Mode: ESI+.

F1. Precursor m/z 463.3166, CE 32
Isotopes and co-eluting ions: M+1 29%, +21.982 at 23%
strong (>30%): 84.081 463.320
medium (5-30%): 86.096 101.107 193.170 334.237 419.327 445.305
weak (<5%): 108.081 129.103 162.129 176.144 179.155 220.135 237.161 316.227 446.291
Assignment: Best ion formula, uncertain: C26H43N2O5+. It comes off at 9.0 min.
Assigned peaks: 463.320 = C26H43N2O5+ precursor; 446.291 = C26H40NO5+ (NH3 lost); 445.305 = C26H41N2O4+ (H2O lost); 419.327 = C25H43N2O3+ (CO2 lost); 334.237 = C20H32NO3+; 316.227 = C20H30NO2+; 193.170 = C12H21N2+; 179.155 = C11H19N2+; 176.144 = C12H18N+; 129.103 = C6H13N2O+; 108.081 = C7H10N+; 101.107 = C5H13N2+; 86.096 = C5H12N+; 84.081 = C5H10N+

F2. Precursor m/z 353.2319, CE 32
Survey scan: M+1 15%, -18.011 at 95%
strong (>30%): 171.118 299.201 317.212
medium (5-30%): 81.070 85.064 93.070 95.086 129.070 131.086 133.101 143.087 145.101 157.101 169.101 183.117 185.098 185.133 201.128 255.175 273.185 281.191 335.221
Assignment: Composition C20H33O5+; not identified further. It comes off at 8.9 min.
Assigned peaks: 335.221 = C20H31O4+ (H2O lost); 317.212 = C20H29O3+ (2 H2O lost); 299.201 = C20H27O2+ (3 H2O lost); 281.191 = C20H25O+ (H8O4 lost); 273.185 = C18H25O2+ (C2H8O3 lost); 255.175 = C18H23O+ (C2H10O4 lost); 185.133 = C14H17+; 183.117 = C14H15+; 171.118 = C13H15+; 169.101 = C13H13+; 157.101 = C12H13+; 145.101 = C11H13+; 143.087 = C11H11+; 133.101 = C10H13+; 131.086 = C10H11+; 129.070 = C10H9+; 95.086 = C7H11+; 93.070 = C7H9+; 85.064 = C5H9O+; 81.070 = C6H9+

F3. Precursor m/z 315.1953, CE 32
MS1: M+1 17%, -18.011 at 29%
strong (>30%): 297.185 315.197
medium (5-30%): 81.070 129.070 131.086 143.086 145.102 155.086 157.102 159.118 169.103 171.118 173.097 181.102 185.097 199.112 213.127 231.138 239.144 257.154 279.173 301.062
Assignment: Composition C20H27O3+; not identified further. It comes off at 8.9 min.
Assigned peaks: 315.197 = C20H27O3+ precursor; 297.185 = C20H25O2+ (H2O lost); 257.154 = C17H21O2+ (C3H6O lost); 231.138 = C15H19O2+ (C5H8O lost); 213.127 = C15H17O+; 199.112 = C14H15O+; 185.097 = C13H13O+; 181.102 = C14H13+; 171.118 = C13H15+; 157.102 = C12H13+; 155.086 = C12H11+; 145.102 = C11H13+; 143.086 = C11H11+; 131.086 = C10H11+; 129.070 = C10H9+; 81.070 = C6H9+

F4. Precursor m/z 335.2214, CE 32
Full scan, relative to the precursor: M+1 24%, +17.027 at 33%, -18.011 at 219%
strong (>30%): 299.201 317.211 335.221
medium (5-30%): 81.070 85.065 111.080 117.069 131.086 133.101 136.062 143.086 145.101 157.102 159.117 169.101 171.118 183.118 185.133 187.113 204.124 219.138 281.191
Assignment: Composition C20H31O4+; not identified further. It comes off at 8.9 min.
Assigned peaks: 335.221 = C20H31O4+ precursor; 317.211 = C20H29O3+ (H2O lost); 299.201 = C20H27O2+ (2 H2O lost); 281.191 = C20H25O+ (3 H2O lost); 219.138 = C14H19O2+; 187.113 = C13H15O+; 185.133 = C14H17+; 183.118 = C14H15+; 171.118 = C13H15+; 169.101 = C13H13+; 159.117 = C12H15+; 157.102 = C12H13+; 145.101 = C11H13+; 143.086 = C11H11+; 133.101 = C10H13+; 131.086 = C10H11+; 117.069 = C9H9+; 111.080 = C7H11O+; 85.065 = C5H9O+; 81.070 = C6H9+

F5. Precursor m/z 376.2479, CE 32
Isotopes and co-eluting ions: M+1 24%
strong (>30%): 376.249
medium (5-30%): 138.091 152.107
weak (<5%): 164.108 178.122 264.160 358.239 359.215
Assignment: C22H34NO4+; most likely C22H33NO4 as [M+H]+. No structure assigned. It comes off at 8.9 min.
Assigned peaks: 376.249 = C22H34NO4+ precursor; 358.239 = C22H32NO3+ (H2O lost); 264.160 = C15H22NO3+; 178.122 = C11H16NO+; 164.108 = C10H14NO+; 152.107 = C9H14NO+; 138.091 = C8H12NO+

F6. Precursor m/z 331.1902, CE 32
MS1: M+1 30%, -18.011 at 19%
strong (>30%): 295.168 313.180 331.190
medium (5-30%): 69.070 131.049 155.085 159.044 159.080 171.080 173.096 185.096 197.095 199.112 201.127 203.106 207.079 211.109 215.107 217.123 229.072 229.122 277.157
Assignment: Composition C20H27O4+; not identified further. It comes off at 8.9 min.
Assigned peaks: 331.190 = C20H27O4+ precursor; 313.180 = C20H25O3+ (H2O lost); 229.122 = C15H17O2+; 217.123 = C14H17O2+; 215.107 = C14H15O2+; 201.127 = C14H17O+; 199.112 = C14H15O+; 197.095 = C14H13O+; 185.096 = C13H13O+; 173.096 = C12H13O+; 171.080 = C12H11O+; 159.080 = C11H11O+; 159.044 = C10H7O2+; 155.085 = C12H11+; 131.049 = C9H7O+; 69.070 = C5H9+

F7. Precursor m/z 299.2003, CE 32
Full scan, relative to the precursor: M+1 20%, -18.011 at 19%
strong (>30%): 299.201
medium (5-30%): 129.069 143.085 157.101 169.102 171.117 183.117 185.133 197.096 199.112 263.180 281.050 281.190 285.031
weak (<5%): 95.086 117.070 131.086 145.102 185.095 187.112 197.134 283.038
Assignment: Composition C20H27O2+; not identified further. It comes off at 8.9 min.
Assigned peaks: 299.201 = C20H27O2+ precursor; 281.190 = C20H25O+ (H2O lost); 263.180 = C20H23+ (2 H2O lost); 199.112 = C14H15O+; 197.096 = C14H13O+; 187.112 = C13H15O+; 185.133 = C14H17+; 185.095 = C13H13O+; 183.117 = C14H15+; 171.117 = C13H15+; 169.102 = C13H13+; 157.101 = C12H13+; 145.102 = C11H13+; 143.085 = C11H11+; 131.086 = C10H11+; 129.069 = C10H9+; 117.070 = C9H9+; 95.086 = C7H11+

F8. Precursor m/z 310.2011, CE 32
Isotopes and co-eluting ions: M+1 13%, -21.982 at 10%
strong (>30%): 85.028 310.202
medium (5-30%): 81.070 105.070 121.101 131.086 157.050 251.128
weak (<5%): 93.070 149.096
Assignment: [M+H]+ of CAR 10:3, C17H27NO4 (rule-based lipid annotation). It comes off at 8.9 min.
Assigned peaks: 310.202 = C17H28NO4+ precursor; 251.128 = C14H19O4+ (C3H9N lost); 157.050 = C7H9O4+; 149.096 = C10H13O+; 131.086 = C10H11+; 121.101 = C9H13+; 105.070 = C8H9+; 93.070 = C7H9+; 85.028 = C4H5O2+; 81.070 = C6H9+

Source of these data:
MS platform: Thermo Q Exactive HF-X Orbitrap
Run type: pooled QC
This injection: chromatography: Reversed phase; Acquity UPLC HSS T3 C18 (100 x 2.1mm, 1.8um); material: Seminal plasma
Study: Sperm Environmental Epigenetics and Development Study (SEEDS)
